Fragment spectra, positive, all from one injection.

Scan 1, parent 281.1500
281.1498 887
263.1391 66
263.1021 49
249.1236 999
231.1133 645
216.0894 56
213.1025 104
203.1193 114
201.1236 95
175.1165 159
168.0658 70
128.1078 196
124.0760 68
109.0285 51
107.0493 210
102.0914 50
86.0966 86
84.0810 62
C14H21N2O4+; most likely C14H20N2O4 as [M+H]+. No structure assigned. Confidence 0.80. RT = 216 s.
Assigned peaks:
- 281.1498: C14H21N2O4+ precursor
- 263.1391: C14H19N2O3+
- 249.1236: C13H17N2O3+
- 231.1133: C13H15N2O2+
- 213.1025: C13H13N2O+
- 201.1236: C9H17N2O3+
- 168.0658: C8H10NO3+
- 128.1078: C7H14NO+
- 124.0760: C7H10NO+
- 109.0285: C6H5O2+
- 107.0493: C7H7O+
- 102.0914: C5H12NO+
- 86.0966: C5H12N+
- 84.0810: C5H10N+

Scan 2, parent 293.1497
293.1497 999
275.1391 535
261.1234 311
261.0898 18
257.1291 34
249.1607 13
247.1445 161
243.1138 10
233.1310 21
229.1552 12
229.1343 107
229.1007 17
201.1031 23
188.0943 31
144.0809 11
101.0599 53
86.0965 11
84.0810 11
Ion formula C15H21N2O4+; adduct and structure open. Confidence 0.99. RT = 206 s.
Assigned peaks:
- 293.1497: C15H21N2O4+ precursor
- 275.1391: C15H19N2O3+
- 261.1234: C14H17N2O3+
- 257.1291: C15H17N2O2+
- 247.1445: C14H19N2O2+
- 229.1343: C14H17N2O+
- 201.1031: C12H13N2O+
- 101.0599: C5H9O2+

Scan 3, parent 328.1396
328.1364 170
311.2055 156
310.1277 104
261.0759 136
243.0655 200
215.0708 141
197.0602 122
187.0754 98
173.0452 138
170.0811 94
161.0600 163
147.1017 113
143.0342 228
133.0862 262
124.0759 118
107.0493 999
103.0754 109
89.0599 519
Ion formula C15H22NO7+; adduct and structure open. Confidence 0.98. RT = 234 s.
Assigned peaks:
- 328.1364: C15H22NO7+ precursor
- 310.1277: C15H20NO6+
- 261.0759: C14H13O5+
- 243.0655: C14H11O4+
- 215.0708: C13H11O3+
- 197.0602: C13H9O2+
- 187.0754: C12H11O2+
- 173.0452: C7H9O5+
- 170.0811: C8H12NO3+
- 161.0600: C10H9O2+
- 147.1017: C7H15O3+
- 143.0342: C6H7O4+
- 133.0862: C6H13O3+
- 107.0493: C7H7O+
- 103.0754: C5H11O2+
- 89.0599: C4H9O2+

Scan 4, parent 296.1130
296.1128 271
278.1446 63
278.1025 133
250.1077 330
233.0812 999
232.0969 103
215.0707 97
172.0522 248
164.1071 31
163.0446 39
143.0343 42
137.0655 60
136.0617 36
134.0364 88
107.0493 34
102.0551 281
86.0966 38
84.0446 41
C14H18NO6+; most likely C14H17NO6 as [M+H]+. No structure assigned. Confidence 0.95. RT = 185 s.
Assigned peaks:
- 296.1128: C14H18NO6+ precursor
- 278.1025: C14H16NO5+
- 250.1077: C13H16NO4+
- 233.0812: C13H13O4+
- 232.0969: C13H14NO3+
- 215.0707: C13H11O3+
- 172.0522: C11H8O2+•
- 143.0343: C6H7O4+
- 102.0551: C4H8NO2+
- 84.0446: C4H6NO+

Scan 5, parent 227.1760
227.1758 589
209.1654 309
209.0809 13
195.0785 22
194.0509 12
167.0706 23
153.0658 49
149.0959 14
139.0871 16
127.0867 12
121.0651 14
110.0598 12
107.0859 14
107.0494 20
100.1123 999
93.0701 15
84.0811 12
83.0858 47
Ion formula C12H23N2O2+; adduct and structure open. Confidence 1.00. RT = 180 s.
Assigned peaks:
- 227.1758: C12H23N2O2+ precursor
- 209.1654: C12H21N2O+
- 100.1123: C6H14N+
- 83.0858: C6H11+

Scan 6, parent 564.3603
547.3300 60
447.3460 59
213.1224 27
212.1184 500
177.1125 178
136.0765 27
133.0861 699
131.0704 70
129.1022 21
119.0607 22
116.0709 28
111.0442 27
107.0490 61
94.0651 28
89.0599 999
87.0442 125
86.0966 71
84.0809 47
dodecaethylene glycol, OCCOCCOCCOCCOCCOCCOCCOCCOCCOCCOCCOCCO; C24H50O13, [M+NH4]+. No standard was run. Likely class: Organooxygen compounds. Confidence 0.93. RT = 246 s.
Candidates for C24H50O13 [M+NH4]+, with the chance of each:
- dodecaethylene glycol, OCCOCCOCCOCCOCCOCCOCCOCCOCCOCCOCCOCCO: 0.93
- something else: 0.07
Assigned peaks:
- 177.1125: C8H17O4+
- 133.0861: C6H13O3+
- 131.0704: C6H11O3+
- 107.0490: C7H7O+
- 89.0599: C4H9O2+
- 87.0442: C4H7O2+

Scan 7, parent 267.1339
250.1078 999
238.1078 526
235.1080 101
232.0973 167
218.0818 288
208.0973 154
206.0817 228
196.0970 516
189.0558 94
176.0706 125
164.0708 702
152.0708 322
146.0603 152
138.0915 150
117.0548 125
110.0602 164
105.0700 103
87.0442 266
Tentative composition C13H19N2O4+. Confidence 0.52. RT = 244 s.
Assigned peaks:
- 250.1078: C13H16NO4+
- 238.1078: C12H16NO4+
- 235.1080: C12H15N2O3+
- 232.0973: C13H14NO3+
- 218.0818: C12H12NO3+
- 208.0973: C11H14NO3+
- 206.0817: C11H12NO3+
- 196.0970: C10H14NO3+
- 189.0558: C11H9O3+
- 176.0706: C10H10NO2+
- 164.0708: C9H10NO2+
- 152.0708: C8H10NO2+
- 146.0603: C9H8NO+
- 138.0915: C8H12NO+
- 117.0548: C5H9O3+
- 110.0602: C6H8NO+
- 105.0700: C8H9+
- 87.0442: C4H7O2+

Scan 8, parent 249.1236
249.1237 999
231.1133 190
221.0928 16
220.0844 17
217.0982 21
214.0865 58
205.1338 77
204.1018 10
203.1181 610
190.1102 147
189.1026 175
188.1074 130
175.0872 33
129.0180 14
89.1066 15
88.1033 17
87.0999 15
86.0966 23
Ion formula C13H17N2O3+; adduct and structure open. Confidence 0.99. RT = 203 s.
Assigned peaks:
- 249.1237: C13H17N2O3+ precursor
- 231.1133: C13H15N2O2+
- 214.0865: C13H12NO2+
- 205.1338: C12H17N2O+
- 203.1181: C12H15N2O+
- 190.1102: C11H14N2O+•
- 189.1026: C11H13N2O+
- 188.1074: C12H14NO+
- 175.0872: C10H11N2O+

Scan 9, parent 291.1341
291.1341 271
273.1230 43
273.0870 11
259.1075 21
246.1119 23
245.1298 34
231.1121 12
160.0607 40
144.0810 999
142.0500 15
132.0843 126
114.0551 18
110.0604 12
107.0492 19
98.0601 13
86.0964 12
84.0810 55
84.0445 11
Ion formula C15H19N2O4+; adduct and structure open. Confidence 1.00. RT = 210 s.
Assigned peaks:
- 291.1341: C15H19N2O4+ precursor
- 273.1230: C15H17N2O3+
- 144.0810: C10H10N+
- 84.0810: C5H10N+

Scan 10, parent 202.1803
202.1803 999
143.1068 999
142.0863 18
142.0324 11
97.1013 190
Ion formula C11H24NO2+; adduct and structure open. Confidence 1.00. RT = 196 s.
Assigned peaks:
- 202.1803: C11H24NO2+ precursor
- 143.1068: C8H15O2+
- 97.1013: C7H13+

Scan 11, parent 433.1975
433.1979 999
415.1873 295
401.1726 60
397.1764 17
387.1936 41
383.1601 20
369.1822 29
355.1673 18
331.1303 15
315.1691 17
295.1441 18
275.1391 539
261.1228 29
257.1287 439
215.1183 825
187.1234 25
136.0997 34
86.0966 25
C22H29N2O7+; most likely C22H28N2O7 as [M+H]+. No structure assigned. Confidence 0.86. RT = 242 s.
Assigned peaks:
- 433.1979: C22H29N2O7+ precursor
- 415.1873: C22H27N2O6+
- 401.1726: C21H25N2O6+
- 387.1936: C21H27N2O5+
- 275.1391: C15H19N2O3+
- 257.1287: C15H17N2O2+
- 215.1183: C13H15N2O+

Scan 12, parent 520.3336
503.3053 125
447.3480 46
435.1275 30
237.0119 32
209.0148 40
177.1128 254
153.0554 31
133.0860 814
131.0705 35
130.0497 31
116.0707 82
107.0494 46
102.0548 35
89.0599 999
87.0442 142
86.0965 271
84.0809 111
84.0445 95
Ion formula C22H50NO12+; adduct and structure open. Likely class: Organooxygen compounds. Confidence 0.96. RT = 235 s.
Assigned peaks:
- 503.3053: C22H47O12+
- 177.1128: C8H17O4+
- 133.0860: C6H13O3+
- 107.0494: C7H7O+
- 89.0599: C4H9O2+
- 87.0442: C4H7O2+

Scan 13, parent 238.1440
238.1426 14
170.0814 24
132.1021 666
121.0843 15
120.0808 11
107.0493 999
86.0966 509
C13H20NO3+; most likely C13H19NO3 as [M+H]+. No structure assigned. Confidence 0.99. RT = 174 s.
Assigned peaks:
- 238.1426: C13H20NO3+ precursor
- 132.1021: C6H14NO2+
- 107.0493: C7H7O+
- 86.0966: C5H12N+

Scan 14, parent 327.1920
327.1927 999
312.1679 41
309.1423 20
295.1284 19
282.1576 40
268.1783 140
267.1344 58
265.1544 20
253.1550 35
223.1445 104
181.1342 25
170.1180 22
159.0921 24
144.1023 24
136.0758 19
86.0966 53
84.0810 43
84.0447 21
Tentative composition C16H27N2O5+. Confidence 0.56. RT = 184 s.
Assigned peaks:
- 327.1927: C16H27N2O5+ precursor
- 312.1679: C15H24N2O5+•
- 282.1576: C14H22N2O4+•
- 268.1783: C14H24N2O3+•
- 267.1344: C13H19N2O4+
- 265.1544: C14H21N2O3+
- 253.1550: C13H21N2O3+
- 223.1445: C12H19N2O2+
- 181.1342: C10H17N2O+
- 170.1180: C9H16NO2+
- 159.0921: C10H11N2+
- 144.1023: C7H14NO2+
- 136.0758: C8H10NO+
- 86.0966: C5H12N+
- 84.0810: C5H10N+
- 84.0447: C4H6NO+

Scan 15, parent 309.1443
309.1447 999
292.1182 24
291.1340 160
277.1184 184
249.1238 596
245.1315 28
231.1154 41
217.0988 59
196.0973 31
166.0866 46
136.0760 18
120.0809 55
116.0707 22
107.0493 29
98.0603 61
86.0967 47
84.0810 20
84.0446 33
Ion formula C15H21N2O5+; adduct and structure open. Confidence 0.96. RT = 210 s.
Assigned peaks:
- 309.1447: C15H21N2O5+ precursor
- 292.1182: C15H18NO5+
- 291.1340: C15H19N2O4+
- 277.1184: C14H17N2O4+
- 249.1238: C13H17N2O3+
- 196.0973: C10H14NO3+
- 166.0866: C9H12NO2+
- 120.0809: C8H10N+
- 107.0493: C7H7O+
- 98.0603: C5H8NO+
- 86.0967: C5H12N+
- 84.0446: C4H6NO+

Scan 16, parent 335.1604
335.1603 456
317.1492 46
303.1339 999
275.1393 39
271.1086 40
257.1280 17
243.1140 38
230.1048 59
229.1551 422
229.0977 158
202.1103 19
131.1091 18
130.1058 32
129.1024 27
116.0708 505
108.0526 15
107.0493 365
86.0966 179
Tentative composition C17H23N2O5+. Confidence 0.80. RT = 227 s.
Assigned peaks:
- 335.1603: C17H23N2O5+ precursor
- 317.1492: C17H21N2O4+
- 303.1339: C16H19N2O4+
- 271.1086: C15H15N2O3+
- 229.0977: C13H13N2O2+
- 116.0708: C5H10NO2+
- 107.0493: C7H7O+
- 86.0966: C5H12N+

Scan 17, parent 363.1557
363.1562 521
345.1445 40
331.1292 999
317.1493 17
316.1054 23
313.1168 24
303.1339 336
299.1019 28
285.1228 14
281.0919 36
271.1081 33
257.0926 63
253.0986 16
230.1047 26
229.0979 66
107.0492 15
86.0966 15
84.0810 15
C18H23N2O6+; most likely C18H22N2O6 as [M+H]+. No structure assigned. Confidence 0.98. RT = 199 s.
Assigned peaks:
- 363.1562: C18H23N2O6+ precursor
- 345.1445: C18H21N2O5+
- 331.1292: C17H19N2O5+
- 303.1339: C16H19N2O4+
- 257.0926: C14H13N2O3+
- 229.0979: C13H13N2O2+

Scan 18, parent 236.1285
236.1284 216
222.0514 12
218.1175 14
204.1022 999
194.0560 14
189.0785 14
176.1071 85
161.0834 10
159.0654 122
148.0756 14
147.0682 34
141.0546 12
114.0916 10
C13H18NO3+; most likely C13H17NO3 as [M+H]+. No structure assigned. Confidence 0.87. RT = 238 s.
Assigned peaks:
- 236.1284: C13H18NO3+ precursor
- 204.1022: C12H14NO2+
- 176.1071: C11H14NO+

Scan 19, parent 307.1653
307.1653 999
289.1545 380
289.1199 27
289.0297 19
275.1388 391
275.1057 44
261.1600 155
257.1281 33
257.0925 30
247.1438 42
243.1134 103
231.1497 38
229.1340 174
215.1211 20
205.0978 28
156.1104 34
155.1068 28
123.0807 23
Ion formula C16H23N2O4+; adduct and structure open. Confidence 0.99. RT = 231 s.
Assigned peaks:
- 307.1653: C16H23N2O4+ precursor
- 289.1545: C16H21N2O3+
- 275.1388: C15H19N2O3+
- 261.1600: C15H21N2O2+
- 257.1281: C15H17N2O2+
- 247.1438: C14H19N2O2+
- 243.1134: C14H15N2O2+
- 231.1497: C14H19N2O+
- 229.1340: C14H17N2O+
- 205.0978: C11H13N2O2+
- 155.1068: C9H15O2+
- 123.0807: C8H11O+

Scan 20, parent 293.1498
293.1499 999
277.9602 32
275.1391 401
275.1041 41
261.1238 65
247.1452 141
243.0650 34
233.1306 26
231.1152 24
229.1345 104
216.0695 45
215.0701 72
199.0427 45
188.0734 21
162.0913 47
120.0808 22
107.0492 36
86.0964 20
C15H21N2O4+; most likely C15H20N2O4 as [M+H]+. No structure assigned. Confidence 0.84. RT = 182 s.
Assigned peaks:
- 293.1499: C15H21N2O4+ precursor
- 275.1391: C15H19N2O3+
- 261.1238: C14H17N2O3+
- 247.1452: C14H19N2O2+
- 229.1345: C14H17N2O+
- 215.0701: C13H11O3+
- 162.0913: C10H12NO+
- 120.0808: C8H10N+
- 107.0492: C7H7O+
- 86.0964: C5H12N+

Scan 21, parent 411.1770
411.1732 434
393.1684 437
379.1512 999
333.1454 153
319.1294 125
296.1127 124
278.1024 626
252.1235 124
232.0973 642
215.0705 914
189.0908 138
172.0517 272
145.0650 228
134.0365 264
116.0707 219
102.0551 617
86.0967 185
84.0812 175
Formula C19H26N2O8 ([M+H]+), rings plus double bonds: 8. No structure assigned. RT = 201 s.
Assigned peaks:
- 411.1732: C19H27N2O8+ precursor
- 379.1512: C18H23N2O7+
- 333.1454: C17H21N2O5+
- 319.1294: C16H19N2O5+
- 296.1127: C14H18NO6+
- 278.1024: C14H16NO5+
- 252.1235: C13H18NO4+
- 232.0973: C13H14NO3+
- 215.0705: C13H11O3+
- 189.0908: C12H13O2+
- 172.0517: C11H8O2+•
- 145.0650: C10H9O+
- 134.0365: C8H6O2+•
- 116.0707: C5H10NO2+
- 102.0551: C4H8NO2+
- 86.0967: C5H12N+
- 84.0812: C5H10N+

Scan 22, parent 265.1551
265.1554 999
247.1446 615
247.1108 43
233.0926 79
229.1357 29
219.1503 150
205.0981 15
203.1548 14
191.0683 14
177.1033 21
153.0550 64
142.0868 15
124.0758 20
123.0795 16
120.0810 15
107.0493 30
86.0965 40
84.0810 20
Ion formula C14H21N2O3+; adduct and structure open. Confidence 1.00. RT = 186 s.
Assigned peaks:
- 265.1554: C14H21N2O3+ precursor
- 247.1446: C14H19N2O2+
- 219.1503: C13H19N2O+
- 153.0550: C8H9O3+
- 107.0493: C7H7O+
- 86.0965: C5H12N+

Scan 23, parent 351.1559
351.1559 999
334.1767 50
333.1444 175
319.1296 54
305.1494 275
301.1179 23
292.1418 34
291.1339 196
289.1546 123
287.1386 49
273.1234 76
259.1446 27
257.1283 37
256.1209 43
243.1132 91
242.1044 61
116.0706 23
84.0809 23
Ion formula C17H23N2O6+; adduct and structure open. Confidence 0.99. RT = 185 s.
Assigned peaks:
- 351.1559: C17H23N2O6+ precursor
- 333.1444: C17H21N2O5+
- 319.1296: C16H19N2O5+
- 305.1494: C16H21N2O4+
- 301.1179: C16H17N2O4+
- 292.1418: C15H20N2O4+•
- 291.1339: C15H19N2O4+
- 289.1546: C16H21N2O3+
- 287.1386: C16H19N2O3+
- 273.1234: C15H17N2O3+
- 259.1446: C15H19N2O2+
- 257.1283: C15H17N2O2+
- 256.1209: C15H16N2O2+•
- 243.1132: C14H15N2O2+
- 242.1044: C14H14N2O2+•
- 116.0706: C5H10NO2+
- 84.0809: C5H10N+

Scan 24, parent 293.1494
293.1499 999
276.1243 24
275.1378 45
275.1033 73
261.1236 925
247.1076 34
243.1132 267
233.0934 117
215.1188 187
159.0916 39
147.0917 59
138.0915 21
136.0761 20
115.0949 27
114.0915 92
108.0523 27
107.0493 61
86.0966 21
Ion formula C15H21N2O4+; adduct and structure open. Confidence 0.99. RT = 230 s.
Assigned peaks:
- 293.1499: C15H21N2O4+ precursor
- 261.1236: C14H17N2O3+
- 243.1132: C14H15N2O2+
- 233.0934: C12H13N2O3+
- 215.1188: C13H15N2O+
- 159.0916: C10H11N2+
- 147.0917: C9H11N2+
- 114.0915: C6H12NO+
- 107.0493: C7H7O+

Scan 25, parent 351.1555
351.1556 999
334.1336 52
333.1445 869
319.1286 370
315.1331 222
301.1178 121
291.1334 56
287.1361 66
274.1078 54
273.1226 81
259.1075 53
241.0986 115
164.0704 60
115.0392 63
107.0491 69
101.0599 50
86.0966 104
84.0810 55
Ion formula C17H23N2O6+; adduct and structure open. Confidence 0.96. RT = 216 s.
Assigned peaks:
- 351.1556: C17H23N2O6+ precursor
- 333.1445: C17H21N2O5+
- 319.1286: C16H19N2O5+
- 315.1331: C17H19N2O4+
- 301.1178: C16H17N2O4+
- 291.1334: C15H19N2O4+
- 274.1078: C15H16NO4+
- 273.1226: C15H17N2O3+
- 259.1075: C14H15N2O3+
- 164.0704: C9H10NO2+
- 115.0392: C5H7O3+
- 107.0491: C7H7O+
- 101.0599: C5H9O2+
- 86.0966: C5H12N+
- 84.0810: C5H10N+

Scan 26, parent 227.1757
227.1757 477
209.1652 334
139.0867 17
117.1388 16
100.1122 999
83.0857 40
Ion formula C12H23N2O2+; adduct and structure open. Confidence 1.00. RT = 174 s.
Assigned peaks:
- 227.1757: C12H23N2O2+ precursor
- 209.1652: C12H21N2O+
- 100.1122: C6H14N+
- 83.0857: C6H11+

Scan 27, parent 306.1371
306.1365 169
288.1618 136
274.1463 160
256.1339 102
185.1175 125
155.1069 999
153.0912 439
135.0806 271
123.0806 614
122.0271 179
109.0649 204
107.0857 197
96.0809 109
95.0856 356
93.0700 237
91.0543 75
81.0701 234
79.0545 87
C13H24NO5S+; most likely C13H23NO5S as [M+H]+. No structure assigned. Confidence 0.74. RT = 220 s.
Assigned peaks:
- 306.1365: C13H24NO5S+ precursor
- 185.1175: C10H17O3+
- 155.1069: C9H15O2+
- 153.0912: C9H13O2+
- 135.0806: C9H11O+
- 123.0806: C8H11O+
- 122.0271: C3H8NO2S+
- 109.0649: C7H9O+
- 107.0857: C8H11+
- 96.0809: C6H10N+
- 95.0856: C7H11+
- 93.0700: C7H9+
- 91.0543: C7H7+
- 81.0701: C6H9+
- 79.0545: C6H7+

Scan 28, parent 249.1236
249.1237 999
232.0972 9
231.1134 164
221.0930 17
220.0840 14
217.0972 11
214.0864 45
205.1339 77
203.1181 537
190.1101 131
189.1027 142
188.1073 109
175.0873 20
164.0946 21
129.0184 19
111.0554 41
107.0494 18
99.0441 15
Ion formula C13H17N2O3+; adduct and structure open. Confidence 0.99. RT = 209 s.
Assigned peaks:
- 249.1237: C13H17N2O3+ precursor
- 231.1134: C13H15N2O2+
- 214.0864: C13H12NO2+
- 205.1339: C12H17N2O+
- 203.1181: C12H15N2O+
- 190.1101: C11H14N2O+•
- 189.1027: C11H13N2O+
- 188.1073: C12H14NO+
- 111.0554: C5H7N2O+

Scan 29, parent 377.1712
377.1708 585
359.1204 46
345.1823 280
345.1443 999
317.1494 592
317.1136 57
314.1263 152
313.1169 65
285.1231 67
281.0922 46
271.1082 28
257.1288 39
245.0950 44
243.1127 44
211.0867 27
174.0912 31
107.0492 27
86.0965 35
C19H25N2O6+; most likely C19H24N2O6 as [M+H]+. No structure assigned. Confidence 0.94. RT = 240 s.
Assigned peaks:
- 377.1708: C19H25N2O6+ precursor
- 345.1443: C18H21N2O5+
- 317.1494: C17H21N2O4+
- 317.1136: C16H17N2O5+
- 314.1263: C17H18N2O4+•
- 285.1231: C16H17N2O3+
- 281.0922: C16H13N2O3+
- 243.1127: C14H15N2O2+

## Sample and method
Source given for the study: environmental samples
MS platform: Q Exactive
Material: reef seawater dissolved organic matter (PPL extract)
Extract: solid-phase extraction (PPL)
Setting: coral reef, Moorea
Dataset: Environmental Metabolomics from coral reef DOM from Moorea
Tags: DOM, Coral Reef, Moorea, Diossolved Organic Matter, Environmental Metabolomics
